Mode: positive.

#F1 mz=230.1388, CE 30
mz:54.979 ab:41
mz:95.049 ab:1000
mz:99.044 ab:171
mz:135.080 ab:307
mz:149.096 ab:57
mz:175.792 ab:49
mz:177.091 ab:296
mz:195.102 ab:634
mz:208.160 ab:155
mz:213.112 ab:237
Composition C11H20NO4+; not identified further. Retention time: 9.2 min.

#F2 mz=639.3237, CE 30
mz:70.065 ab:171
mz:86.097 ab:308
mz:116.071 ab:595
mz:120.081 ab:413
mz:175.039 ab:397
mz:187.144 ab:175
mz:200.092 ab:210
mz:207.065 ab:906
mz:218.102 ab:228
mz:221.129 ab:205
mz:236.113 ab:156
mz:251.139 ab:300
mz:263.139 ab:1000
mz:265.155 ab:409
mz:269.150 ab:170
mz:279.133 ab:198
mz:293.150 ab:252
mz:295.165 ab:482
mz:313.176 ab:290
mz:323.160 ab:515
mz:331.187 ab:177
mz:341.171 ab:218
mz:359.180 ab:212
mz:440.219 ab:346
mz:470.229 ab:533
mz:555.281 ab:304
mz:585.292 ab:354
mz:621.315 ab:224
Fragment formulas: 263.139 C14H19N2O3+, 207.065 C11H11O4+, 116.071 C5H10NO2+. Ion C30H47N4O11+, likely [M+H]+ of C30H46N4O11; structure open. Class: Carboxylic acids and derivatives. Retention time: 9.2 min.
Candidates for C30H46N4O11 [M+H]+, with the chance of each: CC(C)CC(NC(=O)C(NCC(=O)C(O)C(O)C(O)CO)C(C)O)C(=O)NC(Cc1ccccc1)C(=O)N1CCCC1C(=O)O (in silico), p=0.18 | none of these, p=0.82

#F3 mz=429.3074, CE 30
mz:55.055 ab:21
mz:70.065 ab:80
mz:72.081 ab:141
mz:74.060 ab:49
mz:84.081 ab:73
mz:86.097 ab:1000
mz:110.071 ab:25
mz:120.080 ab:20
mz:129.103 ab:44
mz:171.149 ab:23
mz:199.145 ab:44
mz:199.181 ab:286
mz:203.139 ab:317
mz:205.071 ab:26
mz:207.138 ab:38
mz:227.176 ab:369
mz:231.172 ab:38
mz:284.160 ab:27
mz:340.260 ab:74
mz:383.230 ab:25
Ion C21H41N4O5+, likely [M+H]+ of C21H40N4O5; structure open. Retention time: 9.2 min.

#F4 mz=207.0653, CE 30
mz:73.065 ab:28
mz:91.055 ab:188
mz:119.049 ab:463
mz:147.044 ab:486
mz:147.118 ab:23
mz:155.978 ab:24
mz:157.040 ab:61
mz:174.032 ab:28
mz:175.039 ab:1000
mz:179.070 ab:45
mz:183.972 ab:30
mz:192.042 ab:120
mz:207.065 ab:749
Composition C11H11O4+; not identified further. Retention time: 9.2 min.

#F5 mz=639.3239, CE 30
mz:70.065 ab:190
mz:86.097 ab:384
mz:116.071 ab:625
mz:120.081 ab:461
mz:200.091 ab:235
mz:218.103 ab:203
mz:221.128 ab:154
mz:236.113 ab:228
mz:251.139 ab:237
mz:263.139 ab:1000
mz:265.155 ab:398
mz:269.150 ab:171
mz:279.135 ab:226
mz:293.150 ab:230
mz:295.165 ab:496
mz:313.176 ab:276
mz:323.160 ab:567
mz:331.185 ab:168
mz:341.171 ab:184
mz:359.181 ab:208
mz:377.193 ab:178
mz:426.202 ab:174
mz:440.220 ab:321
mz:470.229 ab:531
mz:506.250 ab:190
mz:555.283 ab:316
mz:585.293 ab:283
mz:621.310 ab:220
Fragments: 263.139 C14H19N2O3+, 116.071 C5H10NO2+. Ion C30H47N4O11+, likely [M+H]+ of C30H46N4O11; structure open. Class: Carboxylic acids and derivatives. Retention time: 9.3 min.
Candidates for C30H46N4O11 [M+H]+, with the chance of each: CC(C)CC(NC(=O)C(NCC(=O)C(O)C(O)C(O)CO)C(C)O)C(=O)NC(Cc1ccccc1)C(=O)N1CCCC1C(=O)O (in silico), p=0.18 | none of these, p=0.82

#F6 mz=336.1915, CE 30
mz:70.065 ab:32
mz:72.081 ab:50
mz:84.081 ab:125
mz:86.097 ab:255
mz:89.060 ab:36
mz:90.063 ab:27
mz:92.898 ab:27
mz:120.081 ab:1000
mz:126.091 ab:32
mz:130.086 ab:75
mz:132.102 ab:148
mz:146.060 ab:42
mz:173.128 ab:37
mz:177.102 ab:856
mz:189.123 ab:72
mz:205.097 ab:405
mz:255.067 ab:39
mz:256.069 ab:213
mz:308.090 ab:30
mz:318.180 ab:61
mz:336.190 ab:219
Assigned ions: 205.097 C11H13N2O2+, 177.102 C10H13N2O+, 132.102 C6H14NO2+, 120.081 C8H10N+, 86.097 C5H12N+, 84.081 C5H10N+. Ion C17H26N3O4+, likely [M+H]+ of C17H25N3O4; structure open. Retention time: 9.2 min.
Candidates for C17H25N3O4 [M+H]+, with the chance of each: Gly-Phe-Leu, CC(C)CC(NC(=O)C(Cc1ccccc1)NC(=O)CN)C(=O)O, p=0.20 | Gly-Phe-Ile, CCC(C)C(NC(=O)C(Cc1ccccc1)NC(=O)CN)C(=O)O, p=0.06 | Phe-Gly-Leu, CC(C)CC(NC(=O)CNC(=O)C(N)Cc1ccccc1)C(=O)O, p=0.03 | none of these, p=0.71

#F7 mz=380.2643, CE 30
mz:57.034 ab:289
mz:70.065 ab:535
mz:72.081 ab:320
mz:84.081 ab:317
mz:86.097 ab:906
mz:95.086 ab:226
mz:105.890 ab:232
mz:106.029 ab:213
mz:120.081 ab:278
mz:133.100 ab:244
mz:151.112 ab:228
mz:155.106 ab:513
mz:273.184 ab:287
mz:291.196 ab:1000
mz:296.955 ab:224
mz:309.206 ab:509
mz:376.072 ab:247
Peaks explained: 291.196 C18H27O3+, 86.097 C5H12N+. Tentative composition C18H38NO7+. Retention time: 9.2 min.

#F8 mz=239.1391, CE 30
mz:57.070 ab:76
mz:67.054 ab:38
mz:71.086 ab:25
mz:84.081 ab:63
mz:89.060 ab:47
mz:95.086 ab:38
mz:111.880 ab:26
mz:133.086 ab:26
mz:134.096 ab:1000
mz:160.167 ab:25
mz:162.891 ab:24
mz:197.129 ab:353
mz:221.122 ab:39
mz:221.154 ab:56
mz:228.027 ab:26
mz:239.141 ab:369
Assigned ions: 197.129 C10H17N2O2+, 134.096 C9H12N+, 84.081 C5H10N+, 57.070 C4H9+. Ion C12H19N2O3+, likely [M+H]+ of C12H18N2O3; structure open. Retention time: 9.2 min.
Candidates for C12H18N2O3 [M+H]+, with the chance of each: CC(=O)NC(CCCCn1cccc1)C(=O)O (in silico), p=0.20 | none of these, p=0.80

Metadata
Mass spectrometer: Thermo Q Exactive Orbitrap
Run type: pooled QC
Sample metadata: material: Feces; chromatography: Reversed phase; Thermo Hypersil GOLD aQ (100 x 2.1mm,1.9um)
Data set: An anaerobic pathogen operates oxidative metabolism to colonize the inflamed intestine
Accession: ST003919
